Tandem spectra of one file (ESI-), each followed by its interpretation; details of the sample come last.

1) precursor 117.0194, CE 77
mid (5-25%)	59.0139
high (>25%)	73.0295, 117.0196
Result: Composition C4H5O4-; not identified further. Eluted at 496 s.
Assigned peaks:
- 59.0139 = C2H3O2- (C2H2O2 lost)
- 73.0295 = C3H5O2- (CO2 lost)
- 117.0196 = precursor

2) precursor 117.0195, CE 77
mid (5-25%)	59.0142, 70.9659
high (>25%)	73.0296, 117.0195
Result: C4H5O4-; most likely C4H6O4 as [M-H]-. No structure assigned. Eluted at 492 s.
Assigned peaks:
- 59.0142 = C2H3O2- (C2H2O2 lost)
- 73.0296 = C3H5O2- (CO2 lost)
- 117.0195 = precursor
Chance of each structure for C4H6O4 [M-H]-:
- Succinic acid, O=C(O)CCC(=O)O: 0.41
- Methylmalonic acid, CC(C(=O)O)C(=O)O: 0.06
- CC(O)C(=O)C(=O)O: 0.05
- something else: 0.48

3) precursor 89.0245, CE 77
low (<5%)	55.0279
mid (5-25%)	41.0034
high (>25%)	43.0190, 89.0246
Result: Composition C3H5O3-; not identified further. Eluted at 497 s.
Assigned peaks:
- 41.0034 = C2HO- (CH4O2 lost)
- 43.0190 = C2H3O- (CH2O2 lost)
- 89.0246 = precursor

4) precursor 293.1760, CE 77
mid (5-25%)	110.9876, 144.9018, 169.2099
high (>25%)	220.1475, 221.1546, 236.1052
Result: The ion is best explained as C17H25O4-. Eluted at 483 s.
Assigned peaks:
- 220.1475 = C14H20O2-•
- 221.1546 = C14H21O2- (C3H4O2 lost)
- 236.1052 = C13H16O4-•

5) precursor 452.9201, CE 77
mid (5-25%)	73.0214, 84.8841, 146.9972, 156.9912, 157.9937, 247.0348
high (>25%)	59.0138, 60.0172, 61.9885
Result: No confident match or formula. Eluted at 487 s.

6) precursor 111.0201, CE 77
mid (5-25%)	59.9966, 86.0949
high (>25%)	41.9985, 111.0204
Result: Composition C4H3N2O2-; not identified further. Eluted at 494 s.
Assigned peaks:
- 41.9985 = CNO- (C3H3NO lost)
- 111.0204 = precursor

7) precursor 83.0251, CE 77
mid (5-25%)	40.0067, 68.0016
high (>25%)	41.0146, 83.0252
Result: C3H3N2O-; most likely C3H4N2O as [M-H]-. No structure assigned. Eluted at 500 s.
Assigned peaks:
- 68.0016 = C2N2O-•
- 83.0252 = precursor
Chance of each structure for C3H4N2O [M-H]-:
- N-cyanoacetamide, CC(=O)NC#N: 0.43
- something else: 0.57

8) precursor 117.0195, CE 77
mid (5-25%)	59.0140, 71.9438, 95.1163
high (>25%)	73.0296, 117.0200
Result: Composition C4H5O4-; not identified further. Eluted at 500 s.
Assigned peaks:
- 59.0140 = C2H3O2- (C2H2O2 lost)
- 73.0296 = C3H5O2- (CO2 lost)
- 117.0200 = precursor

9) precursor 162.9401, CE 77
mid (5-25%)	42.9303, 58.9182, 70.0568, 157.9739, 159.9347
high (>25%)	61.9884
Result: No annotation. Eluted at 499 s.

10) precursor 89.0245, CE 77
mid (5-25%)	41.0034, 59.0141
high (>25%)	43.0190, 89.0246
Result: Composition C3H5O3-; not identified further. Eluted at 500 s.
Assigned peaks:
- 41.0034 = C2HO- (CH4O2 lost)
- 43.0190 = C2H3O- (CH2O2 lost)
- 59.0141 = C2H3O2- (CH2O lost)
- 89.0246 = precursor

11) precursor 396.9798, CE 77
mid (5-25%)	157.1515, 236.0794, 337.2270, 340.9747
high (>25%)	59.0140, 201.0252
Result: Unassigned. Eluted at 490 s.

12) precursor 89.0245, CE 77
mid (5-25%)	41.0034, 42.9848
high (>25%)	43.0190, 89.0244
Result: Composition C3H5O3-; not identified further. Eluted at 487 s.
Assigned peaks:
- 41.0034 = C2HO- (CH4O2 lost)
- 43.0190 = C2H3O- (CH2O2 lost)
- 89.0244 = precursor

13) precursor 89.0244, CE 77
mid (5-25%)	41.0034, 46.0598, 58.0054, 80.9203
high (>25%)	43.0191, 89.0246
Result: Composition C3H5O3-; not identified further. Eluted at 490 s.
Assigned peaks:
- 41.0034 = C2HO- (CH4O2 lost)
- 43.0191 = C2H3O- (CH2O2 lost)
- 89.0246 = precursor

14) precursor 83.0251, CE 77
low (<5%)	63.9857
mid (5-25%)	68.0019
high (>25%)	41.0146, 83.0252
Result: C3H3N2O-; most likely C3H4N2O as [M-H]-. No structure assigned. Eluted at 485 s.
Assigned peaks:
- 68.0019 = C2N2O-•
- 83.0252 = precursor
Chance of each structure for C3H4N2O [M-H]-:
- N-cyanoacetamide, CC(=O)NC#N: 0.11
- something else: 0.89

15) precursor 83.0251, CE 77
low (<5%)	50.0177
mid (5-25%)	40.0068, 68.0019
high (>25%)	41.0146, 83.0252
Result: C3H3N2O-; most likely C3H4N2O as [M-H]-. No structure assigned. Eluted at 497 s.
Assigned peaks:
- 68.0019 = C2N2O-•
- 83.0252 = precursor
Chance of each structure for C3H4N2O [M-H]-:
- N-cyanoacetamide, CC(=O)NC#N: 0.43
- something else: 0.57

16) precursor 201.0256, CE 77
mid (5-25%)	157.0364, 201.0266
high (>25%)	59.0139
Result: Not annotated. Eluted at 490 s.

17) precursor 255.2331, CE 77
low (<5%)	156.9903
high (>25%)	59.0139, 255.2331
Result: C16H31O2-; most likely C16H32O2 as [M-H]-. No structure assigned. Eluted at 483 s.
Assigned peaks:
- 59.0139 = C2H3O2- (C14H28 lost)
- 255.2331 = precursor
Chance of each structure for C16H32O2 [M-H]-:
- Palmitic acid, CCCCCCCCCCCCCCCC(=O)O: 0.30
- Tetradecyl acetate, CCCCCCCCCCCCCCOC(C)=O: 0.07
- something else: 0.63

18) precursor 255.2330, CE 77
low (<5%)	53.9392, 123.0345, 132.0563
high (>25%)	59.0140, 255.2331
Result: Composition C16H31O2-; not identified further. Eluted at 495 s.
Assigned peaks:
- 59.0140 = C2H3O2- (C14H28 lost)
- 255.2331 = precursor
Chance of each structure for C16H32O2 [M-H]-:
- tetradecan-2-yl acetate, CCCCCCCCCCCCC(C)OC(C)=O: 0.14
- Tetradecyl acetate, CCCCCCCCCCCCCCOC(C)=O: 0.06
- tetradecan-6-yl acetate, CCCCCCCCC(CCCCC)OC(C)=O: 0.05
- tetradecan-7-yl acetate, CCCCCCCC(CCCCCC)OC(C)=O: 0.05
- something else: 0.70

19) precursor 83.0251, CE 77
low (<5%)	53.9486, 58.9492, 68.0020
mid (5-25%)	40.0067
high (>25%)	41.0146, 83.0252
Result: C3H3N2O-; most likely C3H4N2O as [M-H]-. No structure assigned. Eluted at 493 s.
Assigned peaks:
- 68.0020 = C2N2O-•
- 83.0252 = precursor
Chance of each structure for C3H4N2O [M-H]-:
- N-cyanoacetamide, CC(=O)NC#N: 0.43
- something else: 0.57

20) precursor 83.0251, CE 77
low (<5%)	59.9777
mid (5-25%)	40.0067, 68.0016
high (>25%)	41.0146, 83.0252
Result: C3H3N2O-; most likely C3H4N2O as [M-H]-. No structure assigned. Eluted at 482 s.
Assigned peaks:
- 68.0016 = C2N2O-•
- 83.0252 = precursor
Chance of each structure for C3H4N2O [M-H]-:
- N-cyanoacetamide, CC(=O)NC#N: 0.43
- something else: 0.57

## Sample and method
Organism: Escherichia coli
Mass spectrometer: Thermo Orbitrap Exploris 240
Preparation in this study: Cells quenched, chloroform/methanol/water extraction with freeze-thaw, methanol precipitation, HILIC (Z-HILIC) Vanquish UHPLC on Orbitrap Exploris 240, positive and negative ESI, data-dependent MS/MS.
Material: bacterial cell pellet
Strain: clinical isolate
Time: 0 h
Dose: 4x MIC
Dataset: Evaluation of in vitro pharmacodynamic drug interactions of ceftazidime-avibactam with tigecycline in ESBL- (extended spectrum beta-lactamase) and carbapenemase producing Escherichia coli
